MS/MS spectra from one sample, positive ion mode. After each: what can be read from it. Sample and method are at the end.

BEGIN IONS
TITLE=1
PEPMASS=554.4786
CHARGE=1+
81.0703 5 C6H9+
83.0862 5 C6H11+
90.0551 100 C3H8NO2+
95.0859 4
97.1013 3
121.1018 5 C9H13+
135.1175 5 C10H15+
149.1331 4
219.2101 3
237.2213 15 C16H29O+
266.2495 6
312.2532 3
326.2696 46 C19H36NO3+
344.2805 16 C19H38NO4+
END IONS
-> Composition C33H64NO5+; not identified further. Likely class: Carboxylic acids and derivatives. RT 727 s.

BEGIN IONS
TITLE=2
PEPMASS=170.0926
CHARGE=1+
82.0654 29 C5H8N+ (loss of C2H4N2O2)
83.0496 17 C5H7O+ (loss of C2H5N3O)
83.0604 19 C4H7N2+ (loss of C3H5NO2)
84.0445 19 C4H6NO+ (loss of C3H6N2O)
85.0765 9 C4H9N2+ (loss of C3H3NO2)
86.0603 21 C4H8NO+ (loss of C3H4N2O)
97.0765 15 C5H9N2+ (loss of C2H3NO2)
98.0605 15 C5H8NO+ (loss of C2H4N2O)
99.0557 13 C4H7N2O+ (loss of C3H5NO)
100.0762 17 C5H10NO+ (loss of C2H2N2O)
100.1124 12
101.1158 12
110.0602 59 C6H8NO+ (loss of CH4N2O)
111.0441 26 C6H7O2+ (loss of CH5N3)
111.0552 24 C5H7N2O+ (loss of C2H5NO)
111.0918 9 C6H11N2+ (loss of CHNO2)
113.0709 22 C5H9N2O+ (loss of C2H3NO)
124.0759 25
124.0872 13 C6H10N3+ (loss of CH2O2)
125.0713 20 C6H9N2O+ (loss of CH3NO)
125.1079 13
125.1161 8
126.0554 8 C6H8NO2+ (loss of CH4N2)
127.0872 9 C6H11N2O+ (loss of HNCO)
128.0708 100 C6H10NO2+ (loss of CH2N2)
128.0821 17 C5H10N3O+ (loss of C2H2O)
128.9508 10
128.9711 25
142.0866 9
143.1183 8
146.9625 11
146.9822 30
152.0712 38
152.0822 15 C7H10N3O+ (loss of H2O)
153.0665 12 C7H9N2O2+ (loss of NH3)
170.0933 78 C7H12N3O2+ (precursor)
END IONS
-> Composition C7H12N3O2+; not identified further. RT 29 s.

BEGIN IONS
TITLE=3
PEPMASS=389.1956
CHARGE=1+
81.0703 16 C6H9+
93.0702 14 C7H9+
95.0495 12 C6H7O+
95.0853 14 C7H11+
105.0702 14 C8H9+
107.0857 17 C8H11+
109.0649 21 C7H9O+
109.1016 12 C8H13+
114.1284 13
119.0858 17 C9H11+
121.0652 11 C8H9O+
121.1012 16 C9H13+
131.0858 14 C10H11+
133.1011 18 C10H13+
135.0808 12 C9H11O+
145.1012 15 C11H13+
147.1177 12 C11H15+
157.1014 14 C12H13+
161.0970 11 C11H13O+
169.1021 13 C13H13+
171.1172 17 C13H15+
173.0961 14 C12H13O+
173.1334 11 C13H17+
175.1124 11 C12H15O+
183.1176 12 C14H15+
197.1333 11 C15H17+
209.1335 12 C16H17+
283.1705 16 C19H23O2+
297.1870 12
311.1656 11
325.1823 16
343.1926 11
353.1763 19
371.1862 29 C22H27O5+ (loss of H2O)
371.2250 12
389.1961 100 C22H29O6+ (precursor)
END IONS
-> Composition C22H29O6+; not identified further. RT 474 s.

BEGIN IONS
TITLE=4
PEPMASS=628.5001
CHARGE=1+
85.1014 10 C6H13+
87.0441 6 C4H7O2+
89.0599 100 C4H9O2+
97.1015 4
117.0909 6 C6H13O2+
133.0861 53 C6H13O3+
177.1129 14 C8H17O4+
221.1386 4 C10H21O5+
415.2556 7
END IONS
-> C32H70NO10+; most likely C32H66O10 as [M+NH4]+. No structure assigned. RT 685 s.
Ranked candidates for C32H66O10 [M+NH4]+: CCCCCCCCCCCCCCOCCOCCOCCOCCOCCOCCOCCOCCOCCO 50%; none of these 50%

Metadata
Source given for the study: environmental samples
Instrument: Q Exactive
Study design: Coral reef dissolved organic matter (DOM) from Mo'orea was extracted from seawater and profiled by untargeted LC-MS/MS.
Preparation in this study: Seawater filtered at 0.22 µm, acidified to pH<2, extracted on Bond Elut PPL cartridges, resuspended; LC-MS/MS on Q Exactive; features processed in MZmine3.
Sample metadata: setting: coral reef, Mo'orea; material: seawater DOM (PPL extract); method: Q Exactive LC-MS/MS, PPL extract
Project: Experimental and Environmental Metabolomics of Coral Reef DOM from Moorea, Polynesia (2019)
